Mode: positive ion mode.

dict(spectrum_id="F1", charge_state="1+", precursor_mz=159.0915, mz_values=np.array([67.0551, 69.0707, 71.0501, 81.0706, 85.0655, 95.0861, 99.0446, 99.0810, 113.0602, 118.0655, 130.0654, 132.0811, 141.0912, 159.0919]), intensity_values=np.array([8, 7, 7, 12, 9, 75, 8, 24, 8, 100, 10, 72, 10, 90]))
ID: The ion is C10H11N2+. RT 10.9 min.
Peak formulas, by exact mass: 67.0551 C5H7+ (loss of C5H4N2) | 81.0706 C6H9+ (loss of C4H2N2) | 118.0655 C8H8N+ (loss of C2H3N) | 130.0654 C9H8N+ (loss of CH3N) | 132.0811 C9H10N+ (loss of HCN) | 159.0919 precursor

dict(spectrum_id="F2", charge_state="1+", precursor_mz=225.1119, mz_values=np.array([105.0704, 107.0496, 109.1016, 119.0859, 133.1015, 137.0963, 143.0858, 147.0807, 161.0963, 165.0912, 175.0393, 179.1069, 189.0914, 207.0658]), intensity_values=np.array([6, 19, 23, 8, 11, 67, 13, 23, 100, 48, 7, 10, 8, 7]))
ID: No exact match. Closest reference: Hydroxyphenyllactic acid, O=C(O)C(O)Cc1ccc(O)cc1 ([M+H]+ 183.0652), shifted by +42.0470 (+C3H6). That gives C12H16O4 ([M+H]+). Treat the relationship as a lead only. RT 11.0 min.
Peak formulas, by exact mass: 107.0496 C7H7O+ | 109.1016 C8H13+ | 133.1015 C10H13+ (loss of C2H4O4) | 137.0963 C9H13O+ (loss of C3H4O3) | 147.0807 C10H11O+ (loss of C2H6O3) | 161.0963 C11H13O+ (loss of CH2O2 + H2O) | 165.0912 C10H13O2+ (loss of C2H4O2) | 179.1069 C11H15O2+ (loss of CH2O2) | 189.0914 C12H13O2+ (loss of 2 H2O)

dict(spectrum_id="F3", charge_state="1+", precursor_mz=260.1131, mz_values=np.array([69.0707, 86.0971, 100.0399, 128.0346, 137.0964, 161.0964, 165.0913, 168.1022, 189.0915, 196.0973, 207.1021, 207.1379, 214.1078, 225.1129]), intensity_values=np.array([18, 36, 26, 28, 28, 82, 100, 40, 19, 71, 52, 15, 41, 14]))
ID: Likely formula C11H17NO6 ([M+H]+, ion C11H18NO6+). RT 11.0 min.
Peak formulas, by exact mass: 69.0707 C5H9+ | 86.0971 C5H12N+ | 100.0399 C4H6NO2+ | 128.0346 C5H6NO3+ | 137.0964 C9H13O+ | 165.0913 C10H13O2+ (loss of CH5NO4) | 168.1022 C9H14NO2+ (loss of C2H4O4) | 196.0973 C10H14NO3+ (loss of CH2O2 + H2O) | 214.1078 C10H16NO4+ (loss of CH2O2)

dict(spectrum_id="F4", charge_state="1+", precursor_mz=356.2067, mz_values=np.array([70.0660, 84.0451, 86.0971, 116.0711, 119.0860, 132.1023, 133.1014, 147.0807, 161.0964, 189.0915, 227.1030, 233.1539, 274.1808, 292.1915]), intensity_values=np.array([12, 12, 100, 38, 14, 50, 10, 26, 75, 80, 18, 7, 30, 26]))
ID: The ion is C18H30NO6+. RT 11.0 min.
Peak formulas, by exact mass: 70.0660 C4H8N+ | 84.0451 C4H6NO+ | 86.0971 C5H12N+ | 116.0711 C5H10NO2+ | 119.0860 C9H11+ | 132.1023 C6H14NO2+ | 133.1014 C10H13+ | 147.0807 C10H11O+ | 161.0964 C11H13O+ | 189.0915 C12H13O2+ | 233.1539 C15H21O2+ | 274.1808 C17H24NO2+ (loss of CH6O4) | 292.1915 C17H26NO3+ (loss of CH2O2 + H2O)

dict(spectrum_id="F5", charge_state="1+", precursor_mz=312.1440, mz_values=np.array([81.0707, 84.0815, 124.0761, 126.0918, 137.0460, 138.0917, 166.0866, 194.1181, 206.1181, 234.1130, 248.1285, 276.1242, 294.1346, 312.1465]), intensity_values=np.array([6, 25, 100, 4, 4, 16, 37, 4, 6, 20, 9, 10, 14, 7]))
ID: The ion is C15H22NO6+. RT 11.0 min.
Peak formulas, by exact mass: 81.0707 C6H9+ | 84.0815 C5H10N+ | 124.0761 C7H10NO+ | 126.0918 C7H12NO+ | 138.0917 C8H12NO+ | 166.0866 C9H12NO2+ | 194.1181 C11H16NO2+ | 206.1181 C12H16NO2+ | 234.1130 C13H16NO3+ (loss of C2H6O3) | 248.1285 C14H18NO3+ (loss of CH2O2 + H2O) | 276.1242 C15H18NO4+ (loss of 2 H2O) | 294.1346 C15H20NO5+ (loss of H2O) | 312.1465 precursor

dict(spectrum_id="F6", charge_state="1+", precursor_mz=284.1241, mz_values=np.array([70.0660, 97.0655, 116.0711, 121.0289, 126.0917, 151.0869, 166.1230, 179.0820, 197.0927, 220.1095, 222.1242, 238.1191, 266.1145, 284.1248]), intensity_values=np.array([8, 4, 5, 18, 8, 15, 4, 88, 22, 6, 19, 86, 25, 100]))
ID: Likely formula C12H17N3O5 ([M+H]+, ion C12H18N3O5+). RT 11.0 min.
Peak formulas, by exact mass: 70.0660 C4H8N+ | 97.0655 C6H9O+ | 116.0711 C5H10NO2+ | 121.0289 C7H5O2+ | 126.0917 C7H12NO+ | 151.0869 C8H11N2O+ | 166.1230 C10H16NO+ | 179.0820 C9H11N2O2+ | 197.0927 C9H13N2O3+ (loss of C3H5NO2) | 220.1095 C11H14N3O2+ (loss of CH2O2 + H2O) | 222.1242 C11H16N3O2+ (loss of CH2O3) | 238.1191 C11H16N3O3+ (loss of CH2O2) | 266.1145 C12H16N3O4+ (loss of H2O) | 284.1248 precursor

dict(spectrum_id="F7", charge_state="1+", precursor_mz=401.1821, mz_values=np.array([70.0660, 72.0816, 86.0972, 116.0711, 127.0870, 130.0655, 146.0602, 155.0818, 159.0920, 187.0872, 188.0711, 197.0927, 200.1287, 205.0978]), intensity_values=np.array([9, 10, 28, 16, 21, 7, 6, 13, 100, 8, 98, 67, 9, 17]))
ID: Likely formula C20H24N4O5 ([M+H]+, ion C20H25N4O5+). Likely class: Carboxylic acids and derivatives. RT 11.1 min.
Peak formulas, by exact mass: 70.0660 C4H8N+ | 72.0816 C4H10N+ | 86.0972 C5H12N+ | 116.0711 C5H10NO2+ | 127.0870 C6H11N2O+ | 130.0655 C9H8N+ | 146.0602 C9H8NO+ | 155.0818 C7H11N2O2+ | 159.0920 C10H11N2+ | 187.0872 C11H11N2O+ | 188.0711 C11H10NO2+ | 197.0927 C9H13N2O3+ | 200.1287 C10H18NO3+ | 205.0978 C11H13N2O2+
Possible structures for C20H24N4O5 [M+H]+ (probability): CC(C)C1N=C(O)C(CC(=O)NC(Cc2c[nH]c3ccccc23)C(=O)O)N=C1O (in silico): 6% | CC=C(NC(=O)C(C)NC(C)=O)C(=O)NC(Cc1c[nH]c2ccccc12)C(=O)O (in silico): 4% | none of these: 90%

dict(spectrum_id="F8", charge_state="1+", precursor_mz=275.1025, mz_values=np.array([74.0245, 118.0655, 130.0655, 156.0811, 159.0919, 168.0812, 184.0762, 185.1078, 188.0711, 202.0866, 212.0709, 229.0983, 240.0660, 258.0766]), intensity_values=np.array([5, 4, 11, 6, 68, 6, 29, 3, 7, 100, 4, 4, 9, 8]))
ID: Likely formula C14H14N2O4 ([M+H]+, ion C14H15N2O4+). RT 11.1 min.
Peak formulas, by exact mass: 74.0245 C2H4NO2+ | 130.0655 C9H8N+ | 156.0811 C11H10N+ | 159.0919 C10H11N2+ | 168.0812 C12H10N+ | 184.0762 C12H10NO+ (loss of C2H5NO3) | 188.0711 C11H10NO2+ (loss of C3H5NO2) | 202.0866 C12H12NO2+ (loss of C2H3NO2) | 240.0660 C14H10NO3+ (loss of H2O + NH3) | 258.0766 C14H12NO4+ (loss of NH3)
Possible structures for C14H14N2O4 [M+H]+ (probability): CC1(C(=O)O)NC(C(=O)O)Cc2c1[nH]c1ccccc21: 31% | O=C(O)CC1NC(C(=O)O)Cc2c1[nH]c1ccccc21 (in silico): 9% | 3-(1H-indol-3-yl)-2-(2-oxopropanoylamino)propanoic acid, CC(=O)C(=O)NC(Cc1c[nH]c2ccccc12)C(=O)O (in silico): 3% | none of these: 57%

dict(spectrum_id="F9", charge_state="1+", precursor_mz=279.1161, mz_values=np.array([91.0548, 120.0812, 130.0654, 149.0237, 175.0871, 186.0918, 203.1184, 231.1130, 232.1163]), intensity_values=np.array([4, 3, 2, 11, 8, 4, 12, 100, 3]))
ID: Likely formula C14H18N2O2S ([M+H]+, ion C14H19N2O2S+). Likely class: Carboxylic acids and derivatives. RT 11.1 min.
Peak formulas, by exact mass: 175.0871 C10H11N2O+ | 203.1184 C12H15N2O+ (loss of C2H4OS) | 231.1130 C13H15N2O2+ (loss of CH4S)
Possible structures for C14H18N2O2S [M+H]+ (probability): 3-benzyl-6-(2-methylsulfanylethyl)piperazine-2,5-dione, CSCCC1NC(=O)C(Cc2ccccc2)NC1=O (in silico): 21% | none of these: 79%

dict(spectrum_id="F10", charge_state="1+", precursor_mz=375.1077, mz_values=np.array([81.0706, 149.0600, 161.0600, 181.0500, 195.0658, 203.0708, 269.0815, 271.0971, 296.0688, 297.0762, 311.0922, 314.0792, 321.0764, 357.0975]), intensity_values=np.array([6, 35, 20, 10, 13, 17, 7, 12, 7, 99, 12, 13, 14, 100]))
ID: Likely formula C19H18O8 ([M+H]+, ion C19H19O8+). RT 11.1 min.
Peak formulas, by exact mass: 81.0706 C6H9+ | 149.0600 C9H9O2+ | 161.0600 C10H9O2+ | 181.0500 C9H9O4+ | 195.0658 C10H11O4+ | 203.0708 C12H11O3+ | 269.0815 C16H13O4+ | 271.0971 C16H15O4+ | 297.0762 C17H13O5+ (loss of C2H6O3) | 311.0922 C18H15O5+ (loss of CH2O2 + H2O) | 314.0792 C17H14O6+• | 321.0764 C19H13O5+ (loss of 3 H2O) | 357.0975 C19H17O7+ (loss of H2O)

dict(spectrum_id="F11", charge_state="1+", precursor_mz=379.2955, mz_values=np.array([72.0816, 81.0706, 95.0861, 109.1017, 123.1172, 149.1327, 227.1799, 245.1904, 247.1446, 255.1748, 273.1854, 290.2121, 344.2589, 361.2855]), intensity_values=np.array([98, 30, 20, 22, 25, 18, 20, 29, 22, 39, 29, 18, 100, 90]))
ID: Likely formula C22H38N2O3 ([M+H]+, ion C22H39N2O3+). RT 11.2 min.
Peak formulas, by exact mass: 72.0816 C4H10N+ | 81.0706 C6H9+ | 95.0861 C7H11+ | 109.1017 C8H13+ | 123.1172 C9H15+ | 149.1327 C11H17+ | 245.1904 C17H25O+ | 290.2121 C18H28NO2+ (loss of C4H11NO) | 344.2589 C22H34NO2+ (loss of H2O + NH3) | 361.2855 C22H37N2O2+ (loss of H2O)

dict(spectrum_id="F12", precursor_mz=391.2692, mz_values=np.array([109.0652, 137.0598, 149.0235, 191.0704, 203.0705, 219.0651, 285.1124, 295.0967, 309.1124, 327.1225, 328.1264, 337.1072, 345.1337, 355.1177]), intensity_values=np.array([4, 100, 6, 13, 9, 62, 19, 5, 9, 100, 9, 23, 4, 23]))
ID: Unknown. RT 11.4 min.

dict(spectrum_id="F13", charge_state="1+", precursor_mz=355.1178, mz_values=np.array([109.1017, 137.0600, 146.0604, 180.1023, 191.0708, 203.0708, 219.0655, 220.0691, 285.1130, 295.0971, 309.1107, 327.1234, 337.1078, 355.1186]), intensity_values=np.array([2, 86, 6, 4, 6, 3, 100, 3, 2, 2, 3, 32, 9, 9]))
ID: The ion is C20H19O6+. RT 11.4 min.
Peak formulas, by exact mass: 137.0600 C8H9O2+ | 191.0708 C11H11O3+ | 219.0655 C12H11O4+ | 327.1234 C19H19O5+ (loss of CO) | 337.1078 C20H17O5+ (loss of H2O) | 355.1186 precursor

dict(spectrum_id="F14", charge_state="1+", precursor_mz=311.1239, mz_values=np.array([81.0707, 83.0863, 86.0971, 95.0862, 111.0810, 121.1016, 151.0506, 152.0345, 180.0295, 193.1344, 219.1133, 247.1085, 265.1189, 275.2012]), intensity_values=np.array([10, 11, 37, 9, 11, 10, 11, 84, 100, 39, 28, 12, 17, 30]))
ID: Likely formula C14H18N2O6 ([M+H]+, ion C14H19N2O6+). RT 11.4 min.
Peak formulas, by exact mass: 81.0707 C6H9+ | 83.0863 C6H11+ | 86.0971 C5H12N+ | 95.0862 C7H11+ | 111.0810 C7H11O+ | 121.1016 C9H13+ | 151.0506 C7H7N2O2+ | 152.0345 C7H6NO3+ | 180.0295 C8H6NO4+ | 193.1344 C11H17N2O+ | 219.1133 C12H15N2O2+ (loss of C2H4O4) | 247.1085 C13H15N2O3+ (loss of CH2O2 + H2O) | 265.1189 C13H17N2O4+ (loss of CH2O2)

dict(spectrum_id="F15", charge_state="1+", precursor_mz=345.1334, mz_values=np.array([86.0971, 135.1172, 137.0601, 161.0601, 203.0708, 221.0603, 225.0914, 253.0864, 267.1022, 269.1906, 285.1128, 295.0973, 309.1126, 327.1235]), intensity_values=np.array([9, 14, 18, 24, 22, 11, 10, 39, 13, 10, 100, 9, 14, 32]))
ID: Likely formula C19H20O6 ([M+H]+, ion C19H21O6+). RT 11.4 min.
Peak formulas, by exact mass: 135.1172 C10H15+ | 137.0601 C8H9O2+ | 161.0601 C10H9O2+ | 203.0708 C12H11O3+ | 225.0914 C15H13O2+ | 253.0864 C16H13O3+ (loss of C3H8O3) | 267.1022 C17H15O3+ (loss of C2H6O3) | 285.1128 C17H17O4+ (loss of C2H4O2) | 295.0973 C18H15O4+ (loss of CH6O2) | 309.1126 C19H17O4+ (loss of 2 H2O) | 327.1235 C19H19O5+ (loss of H2O)

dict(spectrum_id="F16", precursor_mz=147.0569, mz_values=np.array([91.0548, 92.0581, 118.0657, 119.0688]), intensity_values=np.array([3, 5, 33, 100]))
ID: Not annotated. RT 11.4 min.

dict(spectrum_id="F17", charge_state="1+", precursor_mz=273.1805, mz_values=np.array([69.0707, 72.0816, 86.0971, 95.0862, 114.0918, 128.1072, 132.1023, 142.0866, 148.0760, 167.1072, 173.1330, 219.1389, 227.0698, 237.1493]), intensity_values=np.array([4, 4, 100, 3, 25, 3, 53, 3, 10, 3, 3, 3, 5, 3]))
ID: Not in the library, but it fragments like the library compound (CCCCC(=O)NC(CC(C)C)C(=O)O) offset by +57.0215 = +C2H3NO. Ion C13H25N2O4+, neutral C13H24N2O4. The link is tentative. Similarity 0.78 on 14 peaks. RT 11.4 min.
Peak formulas, by exact mass: 69.0707 C5H9+ | 86.0971 C5H12N+ | 95.0862 C7H11+ | 114.0918 C6H12NO+ | 132.1023 C6H14NO2+ | 142.0866 C7H12NO2+ | 148.0760 C9H10NO+

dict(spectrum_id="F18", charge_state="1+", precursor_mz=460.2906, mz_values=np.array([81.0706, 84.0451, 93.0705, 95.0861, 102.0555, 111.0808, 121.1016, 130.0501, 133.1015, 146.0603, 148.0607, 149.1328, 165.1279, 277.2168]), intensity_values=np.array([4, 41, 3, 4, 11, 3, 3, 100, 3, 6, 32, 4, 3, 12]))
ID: Likely formula C23H41NO8 ([M+H]+, ion C23H42NO8+). Likely class: Carboxylic acids and derivatives. RT 11.4 min.
Peak formulas, by exact mass: 81.0706 C6H9+ | 84.0451 C4H6NO+ | 102.0555 C4H8NO2+ | 130.0501 C5H8NO3+ | 146.0603 C9H8NO+ | 148.0607 C5H10NO4+ | 277.2168 C18H29O2+

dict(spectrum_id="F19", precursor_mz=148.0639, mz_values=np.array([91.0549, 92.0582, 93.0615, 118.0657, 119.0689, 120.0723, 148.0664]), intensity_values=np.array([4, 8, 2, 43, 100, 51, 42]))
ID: No confident match or formula. RT 11.5 min.

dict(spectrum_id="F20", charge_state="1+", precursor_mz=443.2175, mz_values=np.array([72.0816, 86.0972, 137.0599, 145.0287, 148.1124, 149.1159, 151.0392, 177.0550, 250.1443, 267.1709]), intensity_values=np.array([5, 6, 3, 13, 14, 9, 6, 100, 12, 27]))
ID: The ion is C24H31N2O6+. RT 11.5 min.
Peak formulas, by exact mass: 72.0816 C4H10N+ | 86.0972 C5H12N+ | 145.0287 C9H5O2+ | 148.1124 C10H14N+ | 151.0392 C8H7O3+ | 177.0550 C10H9O3+ | 250.1443 C14H20NO3+ | 267.1709 C14H23N2O3+

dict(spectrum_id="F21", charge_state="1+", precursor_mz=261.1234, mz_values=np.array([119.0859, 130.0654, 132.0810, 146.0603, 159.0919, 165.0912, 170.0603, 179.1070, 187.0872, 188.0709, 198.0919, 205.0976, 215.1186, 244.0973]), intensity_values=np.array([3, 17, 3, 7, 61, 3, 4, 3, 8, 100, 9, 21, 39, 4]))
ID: Likely formula C14H16N2O3 ([M+H]+, ion C14H17N2O3+). RT 11.5 min.
Peak formulas, by exact mass: 130.0654 C9H8N+ | 146.0603 C9H8NO+ | 159.0919 C10H11N2+ | 187.0872 C11H11N2O+ (loss of C3H6O2) | 188.0709 C11H10NO2+ (loss of C3H7NO) | 198.0919 C13H12NO+ (loss of CH5NO2) | 205.0976 C11H13N2O2+ (loss of C3H4O) | 215.1186 C13H15N2O+ (loss of CH2O2)

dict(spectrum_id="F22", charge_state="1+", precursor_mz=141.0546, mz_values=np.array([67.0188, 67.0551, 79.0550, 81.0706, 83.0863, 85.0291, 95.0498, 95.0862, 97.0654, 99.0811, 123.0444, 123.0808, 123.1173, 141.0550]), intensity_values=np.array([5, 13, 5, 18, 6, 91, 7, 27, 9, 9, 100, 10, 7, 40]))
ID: The ion is C7H9O3+. RT 11.5 min.
Peak formulas, by exact mass: 67.0188 C4H3O+ (loss of C3H6O2) | 67.0551 C5H7+ (loss of C2H2O3) | 79.0550 C6H7+ (loss of CH2O3) | 85.0291 C4H5O2+ (loss of C3H4O) | 95.0498 C6H7O+ (loss of CH2O2) | 97.0654 C6H9O+ (loss of CO2) | 123.0444 C7H7O2+ (loss of H2O) | 141.0550 precursor

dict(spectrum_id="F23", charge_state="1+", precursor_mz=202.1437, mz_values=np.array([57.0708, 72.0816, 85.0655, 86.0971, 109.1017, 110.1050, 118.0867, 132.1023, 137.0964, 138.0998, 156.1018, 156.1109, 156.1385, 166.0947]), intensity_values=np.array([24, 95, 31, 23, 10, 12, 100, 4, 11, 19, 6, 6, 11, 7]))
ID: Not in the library, but it fragments like a known compound (CCCCCCCCC(=O)NC(CCC)C(=O)O) offset by -56.0626 = -C4H8. Ion C10H20NO3+, neutral C10H19NO3. The scaffold is a hypothesis. RT 11.6 min.
Peak formulas, by exact mass: 57.0708 C4H9+ | 72.0816 C4H10N+ | 85.0655 C5H9O+ | 86.0971 C5H12N+ | 109.1017 C8H13+ (loss of C2H7NO3) | 118.0867 C5H12NO2+ (loss of C5H8O) | 132.1023 C6H14NO2+ (loss of C4H6O) | 156.1385 C9H18NO+ (loss of CH2O2)

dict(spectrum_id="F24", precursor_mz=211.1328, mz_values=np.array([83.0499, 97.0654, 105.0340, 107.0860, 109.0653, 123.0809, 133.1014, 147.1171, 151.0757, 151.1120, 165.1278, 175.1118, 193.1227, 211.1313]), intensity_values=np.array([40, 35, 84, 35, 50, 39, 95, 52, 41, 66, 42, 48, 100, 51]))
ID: Unassigned. RT 11.6 min.

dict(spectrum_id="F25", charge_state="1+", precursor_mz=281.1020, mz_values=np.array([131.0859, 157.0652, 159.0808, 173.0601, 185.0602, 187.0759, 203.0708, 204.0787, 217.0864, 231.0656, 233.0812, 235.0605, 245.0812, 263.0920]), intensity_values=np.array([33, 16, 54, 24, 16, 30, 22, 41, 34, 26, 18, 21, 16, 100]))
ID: Likely formula C14H16O6 ([M+H]+, ion C14H17O6+). RT 11.6 min.
Peak formulas, by exact mass: 131.0859 C10H11+ | 157.0652 C11H9O+ | 159.0808 C11H11O+ | 173.0601 C11H9O2+ | 185.0602 C12H9O2+ (loss of C2H8O4) | 187.0759 C12H11O2+ (loss of C2H6O4) | 203.0708 C12H11O3+ (loss of C2H6O3) | 204.0787 C12H12O3+• | 217.0864 C13H13O3+ (loss of CH2O2 + H2O) | 231.0656 C13H11O4+ (loss of CH6O2) | 233.0812 C13H13O4+ (loss of CH4O2) | 235.0605 C12H11O5+ (loss of C2H6O) | 245.0812 C14H13O4+ (loss of 2 H2O) | 263.0920 C14H15O5+ (loss of H2O)

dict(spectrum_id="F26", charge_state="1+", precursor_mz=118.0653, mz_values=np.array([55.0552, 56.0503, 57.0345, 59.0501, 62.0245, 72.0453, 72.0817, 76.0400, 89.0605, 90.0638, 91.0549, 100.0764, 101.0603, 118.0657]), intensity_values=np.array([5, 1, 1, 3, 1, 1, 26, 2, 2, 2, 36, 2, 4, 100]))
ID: The ion is C8H8N+. RT 11.7 min.
Peak formulas, by exact mass: 91.0549 C7H7+ (loss of HCN)

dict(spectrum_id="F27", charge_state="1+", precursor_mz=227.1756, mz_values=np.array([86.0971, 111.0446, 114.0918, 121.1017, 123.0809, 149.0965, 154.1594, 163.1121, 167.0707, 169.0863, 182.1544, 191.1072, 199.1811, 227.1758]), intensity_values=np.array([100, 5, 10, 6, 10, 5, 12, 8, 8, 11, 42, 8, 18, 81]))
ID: Likely formula C12H22N2O2 ([M+H]+, ion C12H23N2O2+). RT 11.7 min.
Peak formulas, by exact mass: 86.0971 C5H12N+ | 111.0446 C6H7O2+ | 114.0918 C6H12NO+ | 121.1017 C9H13+ | 123.0809 C8H11O+ | 149.0965 C10H13O+ (loss of C2H10N2O) | 154.1594 C10H20N+ (loss of C2H3NO2) | 163.1121 C11H15O+ (loss of CH8N2O) | 182.1544 C11H20NO+ (loss of CH3NO) | 199.1811 C11H23N2O+ (loss of CO) | 227.1758 precursor
Possible structures for C12H22N2O2 [M+H]+ (probability): Cyclo(L-leucyl-leucyl), CC(C)CC1NC(=O)C(CC(C)C)NC1=O: 33% | Cyclo-(Leu-Ile), CCC(C)C1N=C(O)C(CC(C)C)N=C1O: 16% | cyclo(L-isoleucyl-isoleucyl), CCC(C)C1NC(=O)C(C(C)CC)NC1=O: 7% | none of these: 44%

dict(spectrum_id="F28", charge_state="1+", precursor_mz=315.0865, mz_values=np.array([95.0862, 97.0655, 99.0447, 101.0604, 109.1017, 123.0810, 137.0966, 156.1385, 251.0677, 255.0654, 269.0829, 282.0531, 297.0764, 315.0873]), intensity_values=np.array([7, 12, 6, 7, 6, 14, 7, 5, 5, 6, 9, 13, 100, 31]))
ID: Likely formula C17H14O6 ([M+H]+, ion C17H15O6+). RT 11.8 min.
Peak formulas, by exact mass: 97.0655 C6H9O+ | 99.0447 C5H7O2+ | 101.0604 C5H9O2+ | 255.0654 C15H11O4+ (loss of C2H4O2) | 269.0829 C16H13O4+ (loss of CH2O2) | 282.0531 C16H10O5+• | 297.0764 C17H13O5+ (loss of H2O) | 315.0873 precursor

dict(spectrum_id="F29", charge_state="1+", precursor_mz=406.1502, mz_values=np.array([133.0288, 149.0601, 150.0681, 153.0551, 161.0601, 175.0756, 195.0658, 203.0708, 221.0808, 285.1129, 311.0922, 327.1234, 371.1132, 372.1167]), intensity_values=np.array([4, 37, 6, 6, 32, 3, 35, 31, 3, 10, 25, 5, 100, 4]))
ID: Likely formula C20H20O8 ([M+NH4]+, ion C20H24NO8+). RT 11.9 min.
Peak formulas, by exact mass: 149.0601 C9H9O2+ | 153.0551 C8H9O3+ | 161.0601 C10H9O2+ | 195.0658 C10H11O4+ | 203.0708 C12H11O3+ | 285.1129 C17H17O4+ | 311.0922 C18H15O5+ (loss of C2H9NO3) | 327.1234 C19H19O5+ (loss of CH5NO3) | 371.1132 C20H19O7+ (loss of H2O + NH3)

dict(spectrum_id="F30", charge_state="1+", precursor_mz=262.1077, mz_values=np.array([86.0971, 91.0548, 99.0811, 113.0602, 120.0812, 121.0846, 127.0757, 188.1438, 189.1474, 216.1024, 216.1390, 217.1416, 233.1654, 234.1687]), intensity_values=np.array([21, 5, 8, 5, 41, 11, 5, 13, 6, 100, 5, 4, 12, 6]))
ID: Likely formula C14H15NO4 ([M+H]+, ion C14H16NO4+). RT 11.9 min.
Peak formulas, by exact mass: 91.0548 C7H7+ | 99.0811 C6H11O+ | 113.0602 C6H9O2+ | 120.0812 C8H10N+ | 127.0757 C7H11O2+ | 216.1024 C13H14NO2+ (loss of CH2O2)

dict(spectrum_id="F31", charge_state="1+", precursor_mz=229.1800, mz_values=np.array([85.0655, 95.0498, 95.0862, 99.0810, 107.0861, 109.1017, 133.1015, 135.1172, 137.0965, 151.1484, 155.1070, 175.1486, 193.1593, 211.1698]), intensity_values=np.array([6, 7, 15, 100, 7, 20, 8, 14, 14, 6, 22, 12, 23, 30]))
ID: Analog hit: FA 18:2;O | [M+H]+ | delta -68.0626 | -C5H8. Formula C13H24O3, [M+H]+. Treat the relationship as a lead only. RT 11.9 min.
Peak formulas, by exact mass: 85.0655 C5H9O+ | 95.0498 C6H7O+ | 95.0862 C7H11+ | 99.0810 C6H11O+ | 107.0861 C8H11+ | 109.1017 C8H13+ | 133.1015 C10H13+ (loss of C3H12O3) | 135.1172 C10H15+ (loss of C3H10O3) | 151.1484 C11H19+ (loss of C2H6O3) | 155.1070 C9H15O2+ (loss of C4H10O) | 175.1486 C13H19+ (loss of 3 H2O) | 193.1593 C13H21O+ (loss of 2 H2O) | 211.1698 C13H23O2+ (loss of H2O)

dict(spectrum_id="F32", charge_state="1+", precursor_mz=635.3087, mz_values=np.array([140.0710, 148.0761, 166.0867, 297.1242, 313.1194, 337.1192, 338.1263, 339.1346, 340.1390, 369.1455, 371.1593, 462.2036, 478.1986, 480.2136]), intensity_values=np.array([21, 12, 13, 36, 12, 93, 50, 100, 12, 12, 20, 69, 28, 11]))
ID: Likely formula C34H42N4O8 ([M+H]+, ion C34H43N4O8+). RT 11.9 min.
Peak formulas, by exact mass: 140.0710 C7H10NO2+ | 148.0761 C9H10NO+ | 166.0867 C9H12NO2+ | 297.1242 C17H17N2O3+ | 313.1194 C17H17N2O4+ | 337.1192 C19H17N2O4+ | 338.1263 C16H20NO7+ | 339.1346 C19H19N2O4+ | 369.1455 C20H21N2O5+ | 462.2036 C26H28N3O5+ | 478.1986 C26H28N3O6+ | 480.2136 C26H30N3O6+
Possible structures for C34H42N4O8 [M+H]+ (probability): CCC1=C(C)C(Cc2[nH]c(C3c4[nH]c(CC5NC(=O)C(C)=C5CCO)c(C)c4C(=O)C3C(=O)OC)c(CCC(=O)O)c2C)NC1=O (in silico): 21% | none of these: 79%

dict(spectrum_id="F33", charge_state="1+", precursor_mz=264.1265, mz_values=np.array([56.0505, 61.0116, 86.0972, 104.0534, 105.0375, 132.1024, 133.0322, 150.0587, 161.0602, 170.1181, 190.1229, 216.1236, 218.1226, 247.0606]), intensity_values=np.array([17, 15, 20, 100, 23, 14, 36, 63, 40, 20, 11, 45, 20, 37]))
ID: Likely formula C11H21NO4S ([M+H]+, ion C11H22NO4S+). RT 12.0 min.
Peak formulas, by exact mass: 56.0505 C3H6N+ | 61.0116 C2H5S+ | 86.0972 C5H12N+ | 104.0534 C4H10NS+ | 105.0375 C4H9OS+ | 132.1024 C6H14NO2+ | 133.0322 C5H9O2S+ | 150.0587 C5H12NO2S+ | 170.1181 C9H16NO2+ (loss of C2H6O2S) | 216.1236 C10H18NO4+ (loss of CH4S) | 218.1226 C10H20NO2S+ (loss of CH2O2)

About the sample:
Organism: Mus musculus
Acquired on: Q-Exactive
Study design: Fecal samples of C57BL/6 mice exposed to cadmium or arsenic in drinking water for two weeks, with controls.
Run details: time: 2 weeks exposure; material: feces; strain: C57BL/6; method: nanoLC Q-Exactive positive DDA; medium: drinking water
Data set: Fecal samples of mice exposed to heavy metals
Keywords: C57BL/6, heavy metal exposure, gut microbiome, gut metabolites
